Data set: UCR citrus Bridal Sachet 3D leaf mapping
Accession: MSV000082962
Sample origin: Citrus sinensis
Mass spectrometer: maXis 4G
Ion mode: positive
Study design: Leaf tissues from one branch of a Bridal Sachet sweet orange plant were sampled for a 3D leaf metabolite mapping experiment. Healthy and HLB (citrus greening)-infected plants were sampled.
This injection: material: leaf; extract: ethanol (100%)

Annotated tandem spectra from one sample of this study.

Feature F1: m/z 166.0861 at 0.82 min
83.049 10 C5H7O+ (C4H5NO lost)
84.961 10
103.053 17 C8H7+ (CH5NO2 lost)
106.011 9
107.048 9 C7H7O+ (C2H5NO lost)
120.081 100 C8H10N+ (CH2O2 lost)
121.077 16
129.010 8
131.049 12 C9H7O+ (H2O + NH3 lost)
137.008 10
139.043 9
142.987 16
145.005 10
146.937 9
149.057 9
155.025 9
159.965 14
166.084 75 precursor
Assignment: Ion C9H12NO2+, likely [M+H]+ of C9H11NO2; structure open. Estimated probability 0.93.
Possible structures (probability): Cinnamic acid, O=C(O)C=Cc1ccccc1 as [M+NH4]+, p=12%; Phenylalanine, NC(Cc1ccccc1)C(=O)O as [M+H]+, p=10%; other, p=78%

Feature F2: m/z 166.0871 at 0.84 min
83.050 6 C5H7O+ (C4H5NO lost)
96.042 7
107.049 4 C7H7O+ (C2H5NO lost)
118.074 7
120.007 13
120.081 100 C8H10N+ (CH2O2 lost)
121.085 14
122.088 6
124.012 10
132.049 7
133.001 6
136.950 5
149.060 6 C9H9O2+ (NH3 lost)
151.093 8
153.961 5
162.004 4
164.047 6
166.087 71 precursor
Assignment: Ion C9H12NO2+, likely [M+H]+ of C9H11NO2; structure open. Estimated probability 0.92.
Possible structures (probability): Cinnamic acid, O=C(O)C=Cc1ccccc1 as [M+NH4]+, p=13%; Phenylalanine, NC(Cc1ccccc1)C(=O)O as [M+H]+, p=4%; other, p=83%

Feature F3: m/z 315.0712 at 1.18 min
105.033 100 C7H5O+
106.044 5
107.011 5
107.037 5
123.043 11 C7H7O2+
147.014 4
147.034 6
149.059 14 C9H9O2+
165.051 5
200.047 4
205.984 5
207.000 5
215.071 6
228.080 4
234.113 6
297.068 11
299.067 4
Assignment: Composition C13H15O9+; not identified further. Another ion of the same compound would help confirm this. Estimated probability 0.96.

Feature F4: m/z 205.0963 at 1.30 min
102.973 3
105.034 4 C7H5O+
117.054 2
118.064 2
120.086 3
132.076 2
143.074 4
144.076 4
145.030 3
146.058 18
159.088 7
171.011 3
188.070 100 C11H10NO2+ (NH3 lost)
189.072 10
193.204 2
194.980 2
203.040 2
205.099 15 precursor
Assignment: C11H12N2O2, seen as [M+H]+; assigned to Tryptophan, NC(Cc1c[nH]c2ccccc12)C(=O)O. Class: Indoles and derivatives. Estimated probability 0.91.
Possible structures for C11H12N2O2 [M+H]+ (probability): Tryptophan, NC(Cc1c[nH]c2ccccc12)C(=O)O, p=91%; other, p=9%

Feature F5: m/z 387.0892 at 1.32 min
118.042 3
145.027 19 C9H5O2+
146.031 9
149.059 9 C9H9O2+
151.042 5
163.032 2
167.069 4
168.995 3
177.053 100 C10H9O3+
178.056 17
207.126 2
217.088 3
343.087 5
387.088 11 precursor
Assignment: Ion C16H19O11+, likely [M+H]+ of C16H18O11; structure open. Estimated probability 0.97.
Possible structures for C16H18O11 [M+H]+ (probability): O-Feruloylgalactaric acid, COc1cc(C=CC(=O)OC(C(=O)O)C(O)C(O)C(O)C(=O)O)ccc1O, p=30%; other, p=70%

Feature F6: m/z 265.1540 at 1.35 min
89.110 6
117.037 8
120.052 2
127.038 3
145.029 28 C9H5O2+
146.035 3
146.995 3
149.060 4 C9H9O2+ from *C=Cc1ccc(O)c(OC)c1
177.053 90 C10H9O3+ feruloyl acylium
178.056 8
206.984 6
248.893 1
265.153 100 precursor
Assignment: [M+H]+ of Feruloylputrescine (C14H20N2O3); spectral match. COc1cc(C=CC(=O)NCCCCN)ccc1O

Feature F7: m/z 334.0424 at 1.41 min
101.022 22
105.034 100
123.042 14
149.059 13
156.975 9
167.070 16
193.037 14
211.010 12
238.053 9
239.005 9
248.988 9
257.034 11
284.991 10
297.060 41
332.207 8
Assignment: Unassigned.

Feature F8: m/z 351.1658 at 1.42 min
91.056 1
145.005 1
145.026 8
149.058 3 C9H9O2+
175.117 14 C6H15N4O2+
176.123 1
177.054 24 C10H9O3+
178.059 3
219.064 1
249.073 1
273.013 1
278.983 1
285.002 1
285.024 1
289.167 1 C15H21N4O2+ (CH2O3 lost)
334.135 2 C16H20N3O5+ (NH3 lost)
349.154 1
351.166 100 precursor
Assignment: Ion C16H23N4O5+, likely [M+H]+ of C16H22N4O5; structure open. Estimated probability 0.94.
Possible structures for C16H22N4O5 [M+H]+ (probability): COc1cc(C=CC(=O)NC(CCCNC(=N)N)C(=O)O)ccc1O (in silico), p=20%; COc1ccc(C=CC(=O)NC(CCCN=C(N)N)C(=O)O)cc1O, p=6%; other, p=74%
